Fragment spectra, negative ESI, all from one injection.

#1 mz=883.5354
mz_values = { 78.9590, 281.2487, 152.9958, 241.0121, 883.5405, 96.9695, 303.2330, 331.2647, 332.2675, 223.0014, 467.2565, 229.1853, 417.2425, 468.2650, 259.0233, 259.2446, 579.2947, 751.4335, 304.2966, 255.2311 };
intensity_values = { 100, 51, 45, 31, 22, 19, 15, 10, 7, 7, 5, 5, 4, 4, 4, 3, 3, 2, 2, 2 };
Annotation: Lipid: PI 18:1_20:4 (C47H81O13P, [M-H]-). Chain lengths come from the fragments; sn-positions and double-bond positions are open. Retention 75 s. Energy setting: 40.
Peak assignments: 883.5405 C47H80O13P- precursor; 467.2565 C25H40O6P-; 417.2425 C28H33O3-; 331.2647 C22H35O2-; 303.2330 C20H31O2-; 281.2487 C18H33O2-; 241.0121 C6H10O8P-; 223.0014 C6H8O7P-; 152.9958 C3H6O5P-; 96.9695 H2O4P-; 78.9590 O3P-

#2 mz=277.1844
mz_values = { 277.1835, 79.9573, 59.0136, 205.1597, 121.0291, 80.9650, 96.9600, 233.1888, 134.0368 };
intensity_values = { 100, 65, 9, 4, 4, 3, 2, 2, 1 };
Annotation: Likely formula C14H30O3S ([M-H]-, ion C14H29O3S-). Class: Organic sulfonic acids and derivatives. Retention 75 s. Energy setting: 40.
Ranked candidates for C14H30O3S [M-H]-: tetradecane-1-sulfonic acid, CCCCCCCCCCCCCCS(=O)(=O)O, p=46%; tetradecane-6-sulfonic acid, CCCCCCCCC(CCCCC)S(=O)(=O)O, p=3%; tetradecane-5-sulfonic acid, CCCCCCCCCC(CCCC)S(=O)(=O)O, p=3%; something else, p=48%
Peak assignments: 277.1835 C14H29O3S- precursor; 205.1597 C14H21O- (loss of H8O2S); 80.9650 HO3S-; 59.0136 C2H3O2-

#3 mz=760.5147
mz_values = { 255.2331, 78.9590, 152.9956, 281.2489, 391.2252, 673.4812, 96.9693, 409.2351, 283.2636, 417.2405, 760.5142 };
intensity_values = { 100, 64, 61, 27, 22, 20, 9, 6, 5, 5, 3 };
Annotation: Fragments are those of a phosphatidylserine. Mass fits PS 16:0_18:1, C40H76NO10P, as [M-H]-. Retention 76 s. Energy setting: 40.
Peak assignments: 760.5142 C40H75NO10P- precursor; 673.4812 C37H70O8P- (loss of C3H5NO2); 417.2405 C21H38O6P-; 409.2351 C19H38O7P-; 391.2252 C19H36O6P-; 283.2636 C18H35O2-; 281.2489 C18H33O2-; 255.2331 C16H31O2-; 152.9956 C3H6O5P-; 96.9693 H2O4P-; 78.9590 O3P-

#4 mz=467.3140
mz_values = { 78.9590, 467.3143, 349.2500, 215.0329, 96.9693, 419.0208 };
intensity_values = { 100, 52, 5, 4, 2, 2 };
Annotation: Likely formula C23H49O7P ([M-H]-, ion C23H48O7P-). Class: Organic phosphoric acids and derivatives. Retention 76 s. Energy setting: 40.
Ranked candidates for C23H49O7P [M-H]-: CCCCCCCCCCCCCCCCCCOP(=O)(O)OCC(CO)(CO)CO (in silico), p=15%; something else, p=85%
Peak assignments: 467.3143 C23H48O7P- precursor; 349.2500 C18H38O4P-; 78.9590 O3P-

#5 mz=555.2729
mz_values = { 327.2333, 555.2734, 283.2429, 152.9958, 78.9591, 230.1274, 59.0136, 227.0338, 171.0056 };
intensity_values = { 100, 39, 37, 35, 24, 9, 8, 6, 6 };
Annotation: Level 3: LPG 22:6 | C28H45O9P | [M-H]-. Double-bond position and branching are not determined. Retention 76 s. Energy setting: 40.
Peak assignments: 555.2734 C28H44O9P- precursor; 327.2333 C22H31O2-; 283.2429 C21H31-; 227.0338 C13H7O4-; 171.0056 C3H8O6P-; 152.9958 C3H6O5P-; 78.9591 O3P-; 59.0136 C2H3O2-

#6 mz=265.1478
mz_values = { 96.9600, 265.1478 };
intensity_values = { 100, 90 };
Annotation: Likely formula C12H26O4S ([M-H]-, ion C12H25O4S-). Class: Organic sulfuric acids and derivatives. Retention 77 s. Energy setting: 40.
Ranked candidates for C12H26O4S [M-H]-: Dodecyl sulfate, CCCCCCCCCCCCOS(=O)(=O)O, p=30%; dodecan-6-yl hydrogen sulfate, CCCCCCC(CCCCC)OS(=O)(=O)O, p=6%; 5-methylundecyl hydrogen sulfate, CCCCCCC(C)CCCCOS(=O)(=O)O, p=5%; dodecan-5-yl hydrogen sulfate, CCCCCCCC(CCCC)OS(=O)(=O)O, p=5%; 4-methylundecyl hydrogen sulfate, CCCCCCCC(C)CCCOS(=O)(=O)O, p=5%; something else, p=49%
Peak assignments: 265.1478 C12H25O4S- precursor; 96.9600 HO4S-

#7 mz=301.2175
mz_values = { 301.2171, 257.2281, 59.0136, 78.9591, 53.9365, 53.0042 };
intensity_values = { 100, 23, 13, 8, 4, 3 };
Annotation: Ion formula C20H29O2-; adduct and structure open. Retention 77 s. Energy setting: 40.
Peak assignments: 301.2171 C20H29O2- precursor; 257.2281 C19H29- (loss of CO2); 59.0136 C2H3O2-; 53.0042 C3HO-

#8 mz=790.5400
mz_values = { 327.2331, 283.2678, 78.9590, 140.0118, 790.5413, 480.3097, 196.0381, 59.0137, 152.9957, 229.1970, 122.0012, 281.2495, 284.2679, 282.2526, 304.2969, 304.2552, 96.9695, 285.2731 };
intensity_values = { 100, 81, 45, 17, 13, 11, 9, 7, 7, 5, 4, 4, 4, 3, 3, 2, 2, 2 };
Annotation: Likely formula C45H78NO8P ([M-H]-, ion C45H77NO8P-). Class: Glycerophospholipids. Retention 79 s. Energy setting: 40.
Peak assignments: 790.5413 C45H77NO8P- precursor; 480.3097 C23H47NO7P-; 327.2331 C22H31O2-; 196.0381 C5H11NO5P-; 152.9957 C3H6O5P-; 140.0118 C2H7NO4P-; 122.0012 C2H5NO3P-; 78.9590 O3P-; 59.0137 C2H3O2-

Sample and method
Instrument: Thermo Q Exactive HF-X Orbitrap
Method: data-dependent MS/MS, negative mode
Run type: pooled QC
Sample: chromatography: HILIC; SeQuant ZIC- pHILIC (150 x 2.1mm,5um); material: Brain
Project: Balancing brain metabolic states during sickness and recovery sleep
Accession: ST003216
